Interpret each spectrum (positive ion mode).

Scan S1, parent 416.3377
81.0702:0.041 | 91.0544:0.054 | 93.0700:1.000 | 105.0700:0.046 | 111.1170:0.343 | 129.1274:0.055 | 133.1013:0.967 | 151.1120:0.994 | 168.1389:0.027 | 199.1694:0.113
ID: Ion formula probably C23H46NO5+. Another ion of the same compound would help confirm this. Eluted at 11.0 min.
Peaks: 81.0702: C6H9+ | 91.0544: C7H7+ | 93.0700: C7H9+ | 105.0700: C8H9+ | 111.1170: C8H15+ | 129.1274: C8H17O+ | 151.1120: C10H15O+ | 199.1694: C12H23O2+

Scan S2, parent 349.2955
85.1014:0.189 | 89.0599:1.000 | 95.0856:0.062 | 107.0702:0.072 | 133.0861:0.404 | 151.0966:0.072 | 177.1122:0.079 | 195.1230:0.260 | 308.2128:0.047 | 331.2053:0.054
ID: Ion C19H41O5+, likely [M+H]+ of C19H40O5; structure open. Likely class: Organooxygen compounds. Eluted at 10.7 min.
Peaks: 85.1014: C6H13+ | 95.0856: C7H11+ | 107.0702: C4H11O3+ | 151.0966: C6H15O4+ | 195.1230: C8H19O5+
Chance of each structure for C19H40O5 [M+H]+: 2-[2-[2-(2-undecoxyethoxy)ethoxy]ethoxy]ethanol, CCCCCCCCCCCOCCOCCOCCOCCO 30% | 2-[2-[2-[2-(3-methyldecoxy)ethoxy]ethoxy]ethoxy]ethanol, CCCCCCCC(C)CCOCCOCCOCCOCCO 6% | 2-[2-[2-[2-(2-methyldecoxy)ethoxy]ethoxy]ethoxy]ethanol, CCCCCCCCC(C)COCCOCCOCCOCCO 5% | 2-[2-[2-[2-(9-methyldecoxy)ethoxy]ethoxy]ethoxy]ethanol, CC(C)CCCCCCCCOCCOCCOCCOCCO 4% | 2-[2-[2-[2-(4-methyldecoxy)ethoxy]ethoxy]ethoxy]ethanol, CCCCCCC(C)CCCOCCOCCOCCOCCO 3% | none of these 52%

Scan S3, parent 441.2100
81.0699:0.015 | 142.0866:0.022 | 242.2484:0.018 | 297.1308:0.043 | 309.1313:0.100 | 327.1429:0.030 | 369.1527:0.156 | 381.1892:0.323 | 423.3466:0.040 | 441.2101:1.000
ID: Ion C20H34NaO9+, likely [M+Na]+ of C20H34O9; structure open. Likely class: Carboxylic acids and derivatives. Eluted at 10.0 min.
Peaks: 81.0699: C6H9+ | 297.1308: C13H22NaO6+ | 309.1313: C14H22NaO6+ | 369.1527: C16H26NaO8+ (loss of C4H8O) | 381.1892: C18H30NaO7+ (loss of C2H4O2) | 441.2101: precursor

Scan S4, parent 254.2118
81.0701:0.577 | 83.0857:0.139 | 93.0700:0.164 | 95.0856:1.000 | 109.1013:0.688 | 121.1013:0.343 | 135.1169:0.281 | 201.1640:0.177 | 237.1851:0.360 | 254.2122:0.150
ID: Composition C15H28NO2+; not identified further. Eluted at 9.3 min.
Peaks: 81.0701: C6H9+ | 83.0857: C6H11+ | 93.0700: C7H9+ | 95.0856: C7H11+ | 109.1013: C8H13+ | 121.1013: C9H13+ | 135.1169: C10H15+ | 201.1640: C15H21+ (loss of 2 H2O + NH3) | 237.1851: C15H25O2+ (loss of NH3) | 254.2122: precursor

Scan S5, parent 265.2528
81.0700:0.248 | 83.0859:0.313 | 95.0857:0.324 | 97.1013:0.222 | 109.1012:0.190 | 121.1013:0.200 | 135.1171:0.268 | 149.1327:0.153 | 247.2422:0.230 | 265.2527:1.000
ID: Composition C18H33O+; not identified further. Likely class: Fatty Acyls. Eluted at 11.3 min.
Peaks: 81.0700: C6H9+ | 83.0859: C6H11+ | 95.0857: C7H11+ | 97.1013: C7H13+ | 109.1012: C8H13+ | 121.1013: C9H13+ | 135.1171: C10H15+ | 149.1327: C11H17+ | 247.2422: C18H31+ (loss of H2O) | 265.2527: precursor

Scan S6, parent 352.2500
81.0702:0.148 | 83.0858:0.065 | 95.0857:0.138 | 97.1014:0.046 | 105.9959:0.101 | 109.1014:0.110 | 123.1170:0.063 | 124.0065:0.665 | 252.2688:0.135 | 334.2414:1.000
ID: Ion C17H38NO4S+, likely [M+H]+ of C17H37NO4S; structure open. Eluted at 9.8 min.
Peaks: 81.0702: C6H9+ | 83.0858: C6H11+ | 95.0857: C7H11+ | 97.1014: C7H13+ | 105.9959: C2H4NO2S+ | 109.1014: C8H13+ | 123.1170: C9H15+ | 124.0065: C2H6NO3S+ | 252.2688: C17H34N+ (loss of H4O4S) | 334.2414: C17H36NO3S+ (loss of H2O)
Chance of each structure for C17H37NO4S [M+H]+: Capnine, CC(C)CCCCCCCCCCCC(O)C(N)CS(=O)(=O)O 30% | CCCCCCCCCCCCCCC(O)C(N)CS(=O)(=O)O (in silico) 8% | none of these 62%

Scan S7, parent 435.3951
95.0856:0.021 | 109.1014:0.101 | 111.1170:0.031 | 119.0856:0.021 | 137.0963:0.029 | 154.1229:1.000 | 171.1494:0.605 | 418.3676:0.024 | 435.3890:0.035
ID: Composition C27H51N2O2+; not identified further. Eluted at 11.3 min.
Peaks: 109.1014: C8H13+ | 154.1229: C9H16NO+ | 171.1494: C9H19N2O+

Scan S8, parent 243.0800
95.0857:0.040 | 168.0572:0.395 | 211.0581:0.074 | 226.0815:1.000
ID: No confident match or formula. Eluted at 9.0 min.

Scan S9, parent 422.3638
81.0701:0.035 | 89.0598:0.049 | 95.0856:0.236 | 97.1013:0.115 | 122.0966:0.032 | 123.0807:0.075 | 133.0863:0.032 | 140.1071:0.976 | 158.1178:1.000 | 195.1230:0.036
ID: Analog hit: FA 18:1 amide of gamma-aminobutyric acid | [M+H]+ | delta +54.0470 | +C4H6. That gives C26H47NO3 ([M+H]+). The formula is firmer than the structure. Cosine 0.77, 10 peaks. Eluted at 11.3 min.
Peaks: 81.0701: C6H9+ | 95.0856: C7H11+ | 97.1013: C7H13+ | 123.0807: C8H11O+ | 140.1071: C8H14NO+ | 158.1178: C8H16NO2+

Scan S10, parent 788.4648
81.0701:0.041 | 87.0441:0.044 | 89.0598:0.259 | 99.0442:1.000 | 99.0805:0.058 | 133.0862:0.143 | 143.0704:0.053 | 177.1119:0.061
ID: Ion C36H70NO17+, likely [M+NH4]+ of C36H66O17; structure open. Eluted at 8.4 min.
Peaks: 81.0701: C6H9+ | 87.0441: C4H7O2+ | 89.0598: C4H9O2+ | 99.0442: C5H7O2+ | 99.0805: C6H11O+ | 143.0704: C7H11O3+

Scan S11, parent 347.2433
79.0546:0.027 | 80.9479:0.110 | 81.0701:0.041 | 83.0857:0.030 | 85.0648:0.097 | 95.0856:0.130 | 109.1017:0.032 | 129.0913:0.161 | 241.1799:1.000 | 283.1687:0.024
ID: Ion C18H35O6+, likely [M+H]+ of C18H34O6; structure open. Eluted at 8.9 min.
Peaks: 81.0701: C6H9+ | 85.0648: C5H9O+ | 95.0856: C7H11+ | 129.0913: C7H13O2+ | 241.1799: C14H25O3+
Chance of each structure for C18H34O6 [M+H]+: O=C(O)CCCCCCCCCCCCC(=O)OCCOCCO (in silico) 11% | O=CCCCCCCCCCCC(=O)OCCOCCOCCO (in silico) 3% | none of these 86%

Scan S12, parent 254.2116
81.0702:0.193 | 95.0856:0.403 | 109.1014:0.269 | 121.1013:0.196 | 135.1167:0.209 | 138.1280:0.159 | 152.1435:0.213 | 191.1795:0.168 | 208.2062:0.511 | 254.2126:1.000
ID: Composition C15H28NO2+; not identified further. Eluted at 8.8 min.
Peaks: 81.0702: C6H9+ | 95.0856: C7H11+ | 109.1014: C8H13+ | 121.1013: C9H13+ | 135.1167: C10H15+ | 138.1280: C9H16N+ | 152.1435: C10H18N+ | 191.1795: C14H23+ (loss of CH5NO2) | 208.2062: C14H26N+ (loss of CH2O2) | 254.2126: precursor

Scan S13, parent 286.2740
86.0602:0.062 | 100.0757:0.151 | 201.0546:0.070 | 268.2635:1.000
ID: Ion C17H36NO2+, likely [M+H]+ of C17H35NO2; structure open. Eluted at 9.5 min.
Peaks: 86.0602: C4H8NO+ | 100.0757: C5H10NO+ | 268.2635: C17H34NO+ (loss of H2O)

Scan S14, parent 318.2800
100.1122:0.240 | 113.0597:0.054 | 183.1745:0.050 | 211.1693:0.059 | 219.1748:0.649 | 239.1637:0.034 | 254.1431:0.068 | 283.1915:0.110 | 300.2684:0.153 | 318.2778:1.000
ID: Composition C21H36NO+; not identified further. Eluted at 9.3 min.
Peaks: 100.1122: C6H14N+ | 183.1745: C12H23O+ | 219.1748: C15H23O+ (loss of C6H13N) | 300.2684: C21H34N+ (loss of H2O) | 318.2778: precursor

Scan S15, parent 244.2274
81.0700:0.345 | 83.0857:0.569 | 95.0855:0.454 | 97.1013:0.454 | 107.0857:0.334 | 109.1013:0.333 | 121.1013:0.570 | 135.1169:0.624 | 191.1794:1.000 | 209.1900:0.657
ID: Composition C14H30NO2+; not identified further. Eluted at 8.3 min.
Peaks: 81.0700: C6H9+ | 83.0857: C6H11+ | 95.0855: C7H11+ | 97.1013: C7H13+ | 107.0857: C8H11+ | 109.1013: C8H13+ | 121.1013: C9H13+ | 191.1794: C14H23+ (loss of 2 H2O + NH3) | 209.1900: C14H25O+ (loss of H2O + NH3)
Chance of each structure for C14H29NO2 [M+H]+: 3-hydroxytetradecanamide, CCCCCCCCCCCC(O)CC(N)=O 20% | none of these 80%

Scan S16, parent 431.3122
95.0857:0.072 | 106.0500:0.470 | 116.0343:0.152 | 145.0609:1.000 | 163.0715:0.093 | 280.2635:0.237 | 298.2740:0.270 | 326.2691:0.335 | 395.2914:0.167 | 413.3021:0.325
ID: Ion C22H43N2O6+, likely [M+H]+ of C22H42N2O6; structure open. Likely class: Carboxylic acids and derivatives. Eluted at 10.3 min.
Peaks: 95.0857: C7H11+ | 106.0500: C3H8NO3+ | 116.0343: C4H6NO3+ | 145.0609: C5H9N2O3+ | 163.0715: C5H11N2O4+ | 280.2635: C18H34NO+ | 298.2740: C18H36NO2+ | 326.2691: C19H36NO3+ | 395.2914: C22H39N2O4+ (loss of 2 H2O) | 413.3021: C22H41N2O5+ (loss of H2O)
Chance of each structure for C22H42N2O6 [M+H]+: N-3-hydroxy-13-methyl-hexadecanoyl glycyl-serine, CC(C)CCCCCCCCCCCC(O)CC(=O)NCC(=O)NC(CO)C(=O)O 30% | CCCCCCCCCCCCCCC(O)CC(=O)NCC(=O)NC(CO)C(=O)O (in silico) 3% | CCCC(C)CCCCCCCCCC(O)CC(=O)NCC(=O)NC(CO)C(=O)O 3% | none of these 64%

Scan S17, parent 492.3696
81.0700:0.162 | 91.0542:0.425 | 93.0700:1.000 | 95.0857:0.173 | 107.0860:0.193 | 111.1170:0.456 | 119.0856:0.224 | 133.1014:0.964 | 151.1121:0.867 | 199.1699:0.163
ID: Composition C29H50NO5+; not identified further. Eluted at 11.3 min.
Peaks: 81.0700: C6H9+ | 91.0542: C7H7+ | 93.0700: C7H9+ | 95.0857: C7H11+ | 107.0860: C8H11+ | 111.1170: C8H15+ | 119.0856: C9H11+ | 151.1121: C10H15O+ | 199.1699: C12H23O2+

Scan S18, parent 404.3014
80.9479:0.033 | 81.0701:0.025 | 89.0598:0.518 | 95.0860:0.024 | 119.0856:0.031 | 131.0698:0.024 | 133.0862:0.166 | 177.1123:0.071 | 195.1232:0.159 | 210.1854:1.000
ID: Formula only (level 4): ion C21H42NO6+; adduct uncertain. Eluted at 8.0 min.
Peaks: 195.1232: C8H19O5+ | 210.1854: C13H24NO+

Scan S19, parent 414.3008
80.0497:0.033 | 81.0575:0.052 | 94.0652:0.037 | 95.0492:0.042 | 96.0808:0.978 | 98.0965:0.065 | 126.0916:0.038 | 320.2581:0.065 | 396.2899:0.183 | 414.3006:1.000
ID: Composition C26H40NO3+; not identified further. Eluted at 8.0 min.
Peaks: 95.0492: C6H7O+ | 96.0808: C6H10N+ | 98.0965: C6H12N+ | 320.2581: C20H34NO2+ (loss of C6H6O) | 396.2899: C26H38NO2+ (loss of H2O) | 414.3006: precursor

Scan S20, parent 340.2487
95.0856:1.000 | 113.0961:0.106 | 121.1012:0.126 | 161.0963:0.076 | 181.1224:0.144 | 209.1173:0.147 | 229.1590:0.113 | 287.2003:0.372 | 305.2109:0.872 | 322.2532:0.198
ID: Composition C19H34NO4+; not identified further. Eluted at 9.4 min.
Peaks: 95.0856: C7H11+ | 113.0961: C7H13O+ | 121.1012: C9H13+ | 161.0963: C11H13O+ | 181.1224: C11H17O2+ | 209.1173: C12H17O3+ | 229.1590: C16H21O+ | 287.2003: C19H27O2+ (loss of 2 H2O + NH3) | 305.2109: C19H29O3+ (loss of H2O + NH3)

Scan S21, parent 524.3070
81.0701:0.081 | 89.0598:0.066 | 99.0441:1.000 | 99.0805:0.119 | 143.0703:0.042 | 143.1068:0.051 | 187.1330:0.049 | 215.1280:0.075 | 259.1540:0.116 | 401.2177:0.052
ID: Ion C24H46NO11+, likely [M+NH4]+ of C24H42O11; structure open. Eluted at 8.2 min.
Peaks: 81.0701: C6H9+ | 89.0598: C4H9O2+ | 99.0441: C5H7O2+ | 99.0805: C6H11O+ | 143.0703: C7H11O3+ | 143.1068: C8H15O2+ | 187.1330: C10H19O3+ | 215.1280: C11H19O4+ | 259.1540: C13H23O5+

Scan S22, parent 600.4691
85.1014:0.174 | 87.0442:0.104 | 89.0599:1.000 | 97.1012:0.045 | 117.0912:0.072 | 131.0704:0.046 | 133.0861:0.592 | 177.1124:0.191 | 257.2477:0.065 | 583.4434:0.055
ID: Ion C30H66NO10+, likely [M+NH4]+ of C30H62O10; structure open. Likely class: Organooxygen compounds. Eluted at 10.8 min.
Peaks: 85.1014: C6H13+ | 87.0442: C4H7O2+ | 89.0599: C4H9O2+ | 97.1012: C7H13+ | 117.0912: C6H13O2+ | 131.0704: C6H11O3+ | 257.2477: C16H33O2+ | 583.4434: C30H63O10+ (loss of NH3)
Chance of each structure for C30H62O10 [M+NH4]+: CCCCCCCCCCOCC(C)OCC(C)OCCOCCOCCOCCOCCOCCOCCO 51% | Polidocanol, CCCCCCCCCCCCOCCOCCOCCOCCOCCOCCOCCOCCOCCO 3% | none of these 46%

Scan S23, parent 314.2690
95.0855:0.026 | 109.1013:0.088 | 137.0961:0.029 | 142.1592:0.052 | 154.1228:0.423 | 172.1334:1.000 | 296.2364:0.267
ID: Composition C18H36NO3+; not identified further. Eluted at 7.8 min.
Peaks: 109.1013: C8H13+ | 142.1592: C9H20N+ | 154.1228: C9H16NO+ | 172.1334: C9H18NO2+

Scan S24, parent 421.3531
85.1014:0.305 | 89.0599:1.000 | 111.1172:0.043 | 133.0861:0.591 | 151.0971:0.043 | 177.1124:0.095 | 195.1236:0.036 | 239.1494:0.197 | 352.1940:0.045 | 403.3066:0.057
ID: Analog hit: Laureth-5 | CCCCCCCCCCCCOCCOCCOCCOCCOCCO | [M+H]+ | delta +14.0157 | +CH2. Formula C23H48O6, [M+H]+. Reads as one more CH2 (methylated form or homolog). The formula is firmer than the structure. Eluted at 10.9 min.
Peaks: 85.1014: C6H13+ | 111.1172: C8H15+ | 151.0971: C6H15O4+ | 195.1236: C8H19O5+ | 239.1494: C10H23O6+

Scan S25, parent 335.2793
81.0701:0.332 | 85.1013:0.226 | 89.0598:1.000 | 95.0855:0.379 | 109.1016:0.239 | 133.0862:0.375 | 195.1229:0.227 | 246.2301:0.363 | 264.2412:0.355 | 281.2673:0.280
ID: Ion C18H39O5+, likely [M+H]+ of C18H38O5; structure open. Likely class: Organooxygen compounds. Eluted at 10.4 min.
Peaks: 81.0701: C6H9+ | 85.1013: C6H13+ | 95.0855: C7H11+ | 109.1016: C8H13+ | 195.1229: C8H19O5+
Chance of each structure for C18H38O5 [M+H]+: 2-[2-[2-(2-decoxyethoxy)ethoxy]ethoxy]ethanol, CCCCCCCCCCOCCOCCOCCOCCO 30% | 2-[2-[2-[2-(3-methylnonoxy)ethoxy]ethoxy]ethoxy]ethanol, CCCCCCC(C)CCOCCOCCOCCOCCO 7% | 2-[2-[2-[2-(8-methylnonoxy)ethoxy]ethoxy]ethoxy]ethanol, CC(C)CCCCCCCOCCOCCOCCOCCO 6% | 2-[2-[2-[2-(7-methylnonoxy)ethoxy]ethoxy]ethoxy]ethanol, CCC(C)CCCCCCOCCOCCOCCOCCO 3% | none of these 54%

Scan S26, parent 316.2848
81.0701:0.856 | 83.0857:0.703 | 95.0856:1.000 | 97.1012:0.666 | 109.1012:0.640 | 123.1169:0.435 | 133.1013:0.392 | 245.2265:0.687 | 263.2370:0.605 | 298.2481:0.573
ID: Composition C18H38NO3+; not identified further. Eluted at 9.5 min.
Peaks: 81.0701: C6H9+ | 83.0857: C6H11+ | 95.0856: C7H11+ | 97.1012: C7H13+ | 109.1012: C8H13+ | 123.1169: C9H15+ | 245.2265: C18H29+ (loss of H9NO3) | 263.2370: C18H31O+ (loss of 2 H2O + NH3)

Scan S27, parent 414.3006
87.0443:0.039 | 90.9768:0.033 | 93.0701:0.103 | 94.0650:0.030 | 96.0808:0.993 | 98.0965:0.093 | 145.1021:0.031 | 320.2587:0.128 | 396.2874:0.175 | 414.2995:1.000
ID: Composition C26H40NO3+; not identified further. Eluted at 8.4 min.
Peaks: 93.0701: C7H9+ | 96.0808: C6H10N+ | 98.0965: C6H12N+ | 320.2587: C20H34NO2+ (loss of C6H6O) | 414.2995: precursor

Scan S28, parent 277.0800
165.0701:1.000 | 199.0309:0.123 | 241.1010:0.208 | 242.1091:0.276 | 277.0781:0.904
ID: Unknown. Eluted at 8.0 min.

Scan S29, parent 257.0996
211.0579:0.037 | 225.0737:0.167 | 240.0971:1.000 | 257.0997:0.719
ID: Ion C16H17OS+, likely [M+H]+ of C16H16OS; structure open. Eluted at 9.7 min.
Peaks: 225.0737: C15H13S+ (loss of CH4O) | 240.0971: C16H16S+• | 257.0997: precursor
Chance of each structure for C16H16OS [M+H]+: 3-ethyl-8-methyl-6H-benzo[c]thiochromene 5-oxide, CCc1ccc2c(c1)S(=O)Cc1cc(C)ccc1-2 4% | 2,9,9-trimethylthioxanthene 10-oxide, Cc1ccc2c(c1)C(C)(C)c1ccccc1S2=O 3% | CCc1ccc2c(c1)S(=O)c1cc(CC)ccc1-2 (in silico) 3% | none of these 90%

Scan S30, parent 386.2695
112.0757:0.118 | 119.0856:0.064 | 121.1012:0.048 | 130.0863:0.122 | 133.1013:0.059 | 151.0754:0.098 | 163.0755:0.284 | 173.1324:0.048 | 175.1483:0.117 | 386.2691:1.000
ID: Composition C24H36NO3+; not identified further. Eluted at 8.2 min.
Peaks: 112.0757: C6H10NO+ | 119.0856: C9H11+ | 121.1012: C9H13+ | 130.0863: C6H12NO2+ | 151.0754: C9H11O2+ | 163.0755: C10H11O2+ | 173.1324: C13H17+ | 175.1483: C13H19+ | 386.2691: precursor

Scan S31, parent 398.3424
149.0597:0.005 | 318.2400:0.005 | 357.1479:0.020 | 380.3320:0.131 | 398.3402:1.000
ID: Composition C27H44NO+; not identified further. Eluted at 10.2 min.
Peaks: 380.3320: C27H42N+ (loss of H2O) | 398.3402: precursor

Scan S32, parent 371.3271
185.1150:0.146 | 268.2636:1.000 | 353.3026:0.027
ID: Composition C21H43N2O3+; not identified further. Eluted at 9.6 min.
Peaks: 268.2636: C17H34NO+

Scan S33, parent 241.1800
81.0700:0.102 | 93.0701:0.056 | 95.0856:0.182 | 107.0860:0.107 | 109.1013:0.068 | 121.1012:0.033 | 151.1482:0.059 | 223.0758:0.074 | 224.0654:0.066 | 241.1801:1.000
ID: Composition C14H25O3+; not identified further. Eluted at 8.6 min.
Peaks: 81.0700: C6H9+ | 93.0701: C7H9+ | 95.0856: C7H11+ | 107.0860: C8H11+ | 109.1013: C8H13+ | 121.1012: C9H13+ | 151.1482: C11H19+ (loss of C3H6O3) | 241.1801: precursor

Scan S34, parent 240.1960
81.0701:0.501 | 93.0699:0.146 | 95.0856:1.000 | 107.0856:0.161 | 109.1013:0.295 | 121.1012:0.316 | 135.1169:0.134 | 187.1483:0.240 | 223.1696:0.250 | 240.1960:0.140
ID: Composition C14H26NO2+; not identified further. Eluted at 8.5 min.
Peaks: 81.0701: C6H9+ | 93.0699: C7H9+ | 95.0856: C7H11+ | 107.0856: C8H11+ | 109.1013: C8H13+ | 121.1012: C9H13+ | 135.1169: C10H15+ | 187.1483: C14H19+ (loss of 2 H2O + NH3) | 223.1696: C14H23O2+ (loss of NH3) | 240.1960: precursor

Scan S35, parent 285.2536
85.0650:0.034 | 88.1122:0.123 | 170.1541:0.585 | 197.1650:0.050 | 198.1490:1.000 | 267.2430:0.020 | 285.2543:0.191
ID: Composition C16H33N2O2+; not identified further. Likely class: Fatty Acyls. Eluted at 8.1 min.
Peaks: 88.1122: C5H14N+ | 170.1541: C10H20NO+ | 197.1650: C11H21N2O+ (loss of C5H12O) | 198.1490: C11H20NO2+ (loss of C5H13N) | 285.2543: precursor

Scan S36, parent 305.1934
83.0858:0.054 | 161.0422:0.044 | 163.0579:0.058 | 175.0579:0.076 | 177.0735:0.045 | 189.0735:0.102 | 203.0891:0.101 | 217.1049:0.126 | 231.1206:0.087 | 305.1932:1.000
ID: Ion formula probably C19H29OS+. Eluted at 10.6 min.
Peaks: 83.0858: C6H11+ | 161.0422: C10H9S+ | 163.0579: C10H11S+ | 175.0579: C11H11S+ | 177.0735: C11H13S+ | 189.0735: C12H13S+ | 203.0891: C13H15S+ | 217.1049: C14H17S+ (loss of C5H12O) | 231.1206: C15H19S+ (loss of C4H10O) | 305.1932: precursor

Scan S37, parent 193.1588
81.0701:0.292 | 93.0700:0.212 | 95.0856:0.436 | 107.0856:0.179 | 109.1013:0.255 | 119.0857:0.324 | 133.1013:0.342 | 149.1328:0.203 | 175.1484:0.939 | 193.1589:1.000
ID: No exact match. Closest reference: FA 14:1 ([M+H-H2O]+ 209.1900), shifted by -16.0313 (-CH4). That gives C13H21O+. The formula is firmer than the structure. Eluted at 9.3 min.
Peaks: 81.0701: C6H9+ | 93.0700: C7H9+ | 95.0856: C7H11+ (loss of C6H10O) | 107.0856: C8H11+ (loss of C5H10O) | 109.1013: C8H13+ (loss of C5H8O) | 119.0857: C9H11+ (loss of C4H10O) | 149.1328: C11H17+ (loss of C2H4O) | 175.1484: C13H19+ (loss of H2O) | 193.1589: precursor

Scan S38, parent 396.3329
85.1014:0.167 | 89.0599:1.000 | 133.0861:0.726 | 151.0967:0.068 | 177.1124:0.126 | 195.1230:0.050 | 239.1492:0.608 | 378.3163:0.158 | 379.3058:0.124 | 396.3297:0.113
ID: Ion C20H46NO6+, likely [M+NH4]+ of C20H42O6; structure open. Likely class: Organooxygen compounds. Eluted at 10.3 min.
Peaks: 85.1014: C6H13+ | 89.0599: C4H9O2+ | 151.0967: C6H15O4+ | 195.1230: C8H19O5+ | 239.1492: C10H23O6+ | 379.3058: C20H43O6+ (loss of NH3) | 396.3297: precursor
Chance of each structure for C20H42O6 [M+NH4]+: 2-[2-[2-[2-(2-decoxyethoxy)ethoxy]ethoxy]ethoxy]ethanol, CCCCCCCCCCOCCOCCOCCOCCOCCO 52% | CCCCC(C)CCCCOCCOCCOCCOCCOCCO 6% | CCCCCCC(C)CCOCCOCCOCCOCCOCCO 5% | CC(C)CCCCCCCOCCOCCOCCOCCOCCO 4% | CCCCCC(C)CCCOCCOCCOCCOCCOCCO 4% | none of these 29%

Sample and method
Source given for the study: environmental samples
Mass spectrometer: Q Exactive
Run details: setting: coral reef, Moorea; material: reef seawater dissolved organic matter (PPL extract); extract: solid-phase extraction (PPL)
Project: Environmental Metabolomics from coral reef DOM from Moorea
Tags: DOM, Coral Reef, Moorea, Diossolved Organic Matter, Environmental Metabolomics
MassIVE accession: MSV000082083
